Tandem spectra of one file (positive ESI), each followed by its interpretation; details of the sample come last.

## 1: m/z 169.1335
strong (>30%): 84.9595 95.0609 [C5H7N2+ (loss of C4H10O)] 151.1230 [C9H15N2+ (loss of H2O)]
medium (5-30%): 94.0516 96.0809 [C6H10N+ (loss of C3H7NO)] 102.9707 133.9796 142.9850 152.1257
weak (<5%): 82.0645 [C5H8N+ (loss of C4H9NO)]
Interpretation: Likely formula C9H16N2O ([M+H]+, ion C9H17N2O+). Eluted at 2.7 min.
Chance of each structure for C9H16N2O [M+H]+: (2-pentyl-1H-imidazol-5-yl)methanol, CCCCCc1ncc(CO)[nH]1, p=0.49; (5-pentyl-1H-imidazol-2-yl)methanol, CCCCCc1cnc(CO)[nH]1, p=0.08; [2-(3-methylbutyl)-1H-imidazol-5-yl]methanol, CC(C)CCc1ncc(CO)[nH]1, p=0.03; not listed, p=0.40

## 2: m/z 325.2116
strong (>30%): 289.1918 [C17H25N2O2+ (loss of 2 H2O)] 307.2022 [C17H27N2O3+ (loss of H2O)] 325.2129 [precursor]
medium (5-30%): 221.1287 [C12H17N2O2+] 261.1989 [C16H25N2O+ (loss of CH2O2 + H2O)] 279.2084 [C16H27N2O2+ (loss of CH2O2)] 290.1971 308.2044 312.1098 323.1967
Interpretation: Likely formula C17H28N2O4 ([M+H]+, ion C17H29N2O4+). Eluted at 3.4 min.

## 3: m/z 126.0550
strong (>30%): 83.0365 111.0314 124.0758 126.0556 [precursor]
medium (5-30%): 80.0499 [C5H6N+ (loss of CH2O2)] 81.0568 84.0389 84.9606 112.0352 123.0659
Interpretation: Likely formula C6H7NO2 ([M+H]+, ion C6H8NO2+). Eluted at 0.4 min.

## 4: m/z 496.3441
strong (>30%): 184.0751
medium (5-30%): 86.0967 [C5H12N+] 104.1073 [C5H14NO+] 125.0009 [C2H6O4P+] 185.0789 496.3458 [precursor]
weak (<5%): 261.1135 313.2791 478.3310 [C24H49NO6P+ (loss of H2O)]
Interpretation: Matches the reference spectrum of LPC 16:0: C24H51NO7P, ion [M]+. Belongs to lysophosphatidylcholine. Eluted at 6.5 min.

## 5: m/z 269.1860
strong (>30%): 233.1654 [C14H21N2O+ (loss of 2 H2O)] 251.1758 [C14H23N2O2+ (loss of H2O)] 269.1860 [precursor]
medium (5-30%): 122.0831 [C4H12NO3+] 177.1388 [C11H17N2+ (loss of C3H8O3)] 205.1709 [C13H21N2+ (loss of CH2O2 + H2O)] 231.1495 234.1690 249.1593 252.1772
Interpretation: Ion formula probably C14H25N2O3+. Eluted at 2.7 min.

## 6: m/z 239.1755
strong (>30%): 221.1649 [C13H21N2O+ (loss of H2O)] 239.1751 [precursor]
medium (5-30%): 105.0320 [C7H5O+] 109.0745 [C6H9N2+] 110.0832 123.0911 [C7H11N2+] 193.1692 [C12H21N2+ (loss of CH2O2)] 199.0640 217.0758 222.1706
Interpretation: Likely formula C13H22N2O2 ([M+H]+, ion C13H23N2O2+). Eluted at 3.1 min.

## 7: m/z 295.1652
strong (>30%): 249.1599 [C14H21N2O2+ (loss of CH2O2)] 277.1553 [C15H21N2O3+ (loss of H2O)] 295.1670 [precursor]
medium (5-30%): 177.1387 [C11H17N2+] 221.1650 [C13H21N2O+ (loss of C2H2O3)] 231.1477 [C14H19N2O+ (loss of CH2O2 + H2O)] 258.9645 259.1448 [C15H19N2O2+ (loss of 2 H2O)] 278.1597 279.1694
Interpretation: Likely formula C15H22N2O4 ([M+H]+, ion C15H23N2O4+). Eluted at 2.8 min.

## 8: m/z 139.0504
strong (>30%): 93.0446 [C5H5N2+ (loss of CH2O2)] 121.0394 [C6H5N2O+ (loss of H2O)]
medium (5-30%): 81.0447 94.0500 95.0604 [C5H7N2+ (loss of CO2)] 96.0648 97.0392 [C4H5N2O+ (loss of C2H2O)] 112.0395 122.0433 139.0517 [precursor]
Interpretation: [M+H]+ of Urocanic acid (C6H6N2O2); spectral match. O=C(O)C=Cc1c[nH]cn1 Regioisomers cannot be ruled out by MS2. Belongs to Azoles. Eluted at 0.3 min.

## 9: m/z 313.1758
strong (>30%): 105.0334 [C7H5O+] 149.0603 [C9H9O2+] 259.1447 [C15H19N2O2+ (loss of 3 H2O)] 313.1772 [precursor]
medium (5-30%): 211.1440 [C11H19N2O2+] 231.1492 [C14H19N2O+ (loss of CH6O4)] 249.1604 [C14H21N2O2+ (loss of CH2O2 + H2O)] 277.1552 [C15H21N2O3+ (loss of 2 H2O)] 295.1681 [C15H23N2O4+ (loss of H2O)] 311.1616
Interpretation: Composition C15H25N2O5+; not identified further. Eluted at 2.5 min.

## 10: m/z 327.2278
strong (>30%): 191.1539 [C12H19N2+] 237.1591 [C13H21N2O2+ (loss of C4H10O2)] 291.2061 [C17H27N2O2+ (loss of 2 H2O)] 309.2173 [C17H29N2O3+ (loss of H2O)] 327.2277 [precursor]
medium (5-30%): 219.1492 238.1646 273.1972 [C17H25N2O+ (loss of 3 H2O)] 292.2083 310.2195
Interpretation: Likely formula C17H30N2O4 ([M+H]+, ion C17H31N2O4+). Eluted at 3.1 min.

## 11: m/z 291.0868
strong (>30%): 123.0446 [C7H7O2+] 139.0395 [C7H7O3+]
medium (5-30%): 122.0600 147.0459 [C9H7O2+] 161.0597 [C10H9O2+] 165.0545 [C9H9O3+] 179.0697 [C10H11O3+] 207.0662 [C11H11O4+ (loss of C4H4O2)] 259.1149 282.0291
Interpretation: Likely formula C15H14O6 ([M+H]+, ion C15H15O6+). Likely class: Flavonoids. Eluted at 1.5 min.
Chance of each structure for C15H14O6 [M+H]+: epicatechin, Oc1cc(O)c2c(c1)OC(c1ccc(O)c(O)c1)C(O)C2, p=0.36; 3`,4,4`,5,7-Pentahydroxyflavan, Oc1cc(O)c2c(c1)OC(c1ccc(O)c(O)c1)CC2O, p=0.06; not listed, p=0.58

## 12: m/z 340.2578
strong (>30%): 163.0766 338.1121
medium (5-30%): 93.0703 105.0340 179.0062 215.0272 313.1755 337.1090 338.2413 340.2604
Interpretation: Unknown. Eluted at 6.2 min.

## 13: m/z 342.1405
strong (>30%): 105.0336 [C7H5O+] 162.0759 [C6H12NO4+] 163.0755 [C10H11O2+] 240.0897 [C11H14NO5+] 288.1098 [C12H18NO7+ (loss of 3 H2O)] 306.1191 [C12H20NO8+ (loss of 2 H2O)] 324.1306 [C12H22NO9+ (loss of H2O)]
medium (5-30%): 126.0562 [C6H8NO2+] 144.0658 [C6H10NO3+] 186.0756 [C8H12NO4+]
Interpretation: Likely formula C12H23NO10 ([M+H]+, ion C12H24NO10+). Eluted at 0.3 min.
Chance of each structure for C12H23NO10 [M+H]+: O=C(CNC1C(O)OC(CO)C(O)C1O)C(O)C(O)C(O)CO, p=0.15; O=CC(NCC(=O)C(O)C(O)C(O)CO)C(O)C(O)C(O)CO (in silico), p=0.04; not listed, p=0.81

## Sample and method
Organism: Homo sapiens
Mass spectrometer: impact
Material: Urine
Method: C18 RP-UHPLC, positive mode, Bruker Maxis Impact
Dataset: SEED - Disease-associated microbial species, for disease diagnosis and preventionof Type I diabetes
